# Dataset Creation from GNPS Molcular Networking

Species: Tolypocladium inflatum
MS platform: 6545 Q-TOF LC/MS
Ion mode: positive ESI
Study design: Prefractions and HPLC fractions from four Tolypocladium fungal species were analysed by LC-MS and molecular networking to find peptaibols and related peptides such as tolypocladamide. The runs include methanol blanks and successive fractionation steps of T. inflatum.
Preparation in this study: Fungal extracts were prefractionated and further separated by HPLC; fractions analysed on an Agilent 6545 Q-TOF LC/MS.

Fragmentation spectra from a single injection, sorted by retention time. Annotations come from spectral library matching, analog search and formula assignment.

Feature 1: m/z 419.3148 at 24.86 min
57.070	61	C4H9+
69.070	2
71.085	37	C5H11+
85.101	14	C6H13+
121.029	7	C7H5O2+
149.024	100	C8H5O3+
150.027	3
185.042	6
186.050	8
201.036	9
206.139	4
243.090	4
262.077	7
304.131	6
355.167	2
393.264	3
Assignment: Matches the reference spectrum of Diisononyl phthalate. Formula C26H42O4, ion [M+H]+, structure C(CCCCCOC(=O)c1ccccc1C(=O)OCCCCCCC(C)C)C(C)C. The spectrum does not separate it from Maxacalcitol (C=C1C(=CC=C2CCCC3(C)C2CCC3C(C)OCCC(C)(C)O)CC(O)CC1O). Compound class: Benzenoids > Benzene and substituted derivatives.

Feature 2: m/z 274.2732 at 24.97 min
57.070	6	C4H9+
69.070	3	C5H9+
70.065	22	C4H8N+
71.067	9
85.100	7
88.075	28	C4H10NO+
103.092	4
106.087	15	C4H12NO2+
137.107	10
144.107	3
171.121	3
217.107	2
228.135	4
233.127	4
246.047	7
256.265	5
257.267	7
274.274	100	precursor
Assignment: C16H36NO2+; most likely C16H35NO2 as [M+H]+. No structure assigned. (p = 0.93).
Structure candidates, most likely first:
- 0.44 Lauryldiethanolamine, CCCCCCCCCCCCN(CCO)CCO as [M+H]+
- 0.12 Palmitic acid, CCCCCCCCCCCCCCCC(=O)O as [M+NH4]+
- 0.44 other

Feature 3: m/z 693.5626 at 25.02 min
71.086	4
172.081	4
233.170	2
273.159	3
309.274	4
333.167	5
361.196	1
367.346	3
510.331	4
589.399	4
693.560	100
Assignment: Not annotated.

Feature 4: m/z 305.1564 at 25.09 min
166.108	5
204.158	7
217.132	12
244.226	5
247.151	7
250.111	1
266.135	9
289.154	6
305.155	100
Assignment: Not annotated.

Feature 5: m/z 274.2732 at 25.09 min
55.055	19	C4H7+
57.033	39	C3H5O+
57.070	100	C4H9+
58.073	30
70.064	12
78.034	12
105.068	21
107.050	5
109.100	5
136.086	11
151.101	2
174.104	13
201.120	11
223.108	19
260.114	11
Assignment: The ion is C16H36NO2+. (p = 0.93)

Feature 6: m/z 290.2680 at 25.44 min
56.050	22	C3H6N+
58.065	44	C3H8N+
74.061	21
86.061	18	C4H8NO+
109.077	10
118.085	12
123.083	12
149.026	41
160.110	13
228.234	9
242.248	100	C15H32NO+
246.160	22
250.122	11
272.220	21
272.259	20	C16H34NO2+
273.100	15
273.235	10
290.270	56	precursor
Assignment: The ion is C16H36NO3+. (p = 0.92)

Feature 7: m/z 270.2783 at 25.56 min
57.070	100	C4H9+
58.066	78	C3H8N+
69.070	13	C5H9+
72.081	16	C4H10N+
84.081	16	C5H10N+
88.076	22	C4H10NO+
90.045	21
100.074	17
103.904	19
117.068	12
119.060	19
120.080	22
120.882	18
137.071	17
161.078	12
187.123	13
238.084	18
241.037	11
Assignment: C17H36NO+; most likely C17H35NO as [M+H]+. No structure assigned. (p = 0.98).
Structure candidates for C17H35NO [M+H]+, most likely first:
- 0.38 4-tridecylmorpholine, CCCCCCCCCCCCCN1CCOCC1
- 0.07 4-(11-methyldodecyl)morpholine, CC(C)CCCCCCCCCCN1CCOCC1
- 0.55 other

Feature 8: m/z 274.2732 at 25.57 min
55.054	41	C4H7+
57.071	25	C4H9+
59.068	40
72.081	30	C4H10N+
88.075	100	C4H10NO+
98.059	22
127.885	13
135.055	8
163.121	5
171.091	34
233.096	7
Assignment: The ion is C16H36NO2+. (p = 1.00).
Structure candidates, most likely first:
- 0.30 Palmitic acid, CCCCCCCCCCCCCCCC(=O)O as [M+NH4]+
- 0.07 Lauryldiethanolamine, CCCCCCCCCCCCN(CCO)CCO as [M+H]+
- 0.63 other

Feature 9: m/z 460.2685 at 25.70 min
65.037	6
88.075	13
89.058	4
103.039	5	C4H7O3+
107.086	8	C8H11+
119.085	100	C9H11+
135.080	25
181.102	5	C14H13+
250.174	5
250.927	4
281.139	11	C15H21O5+
324.882	3
332.839	4
333.836	8
414.898	6
415.223	3
416.216	9
443.088	10
Assignment: The ion is C26H38NO6+. (p = 0.92)
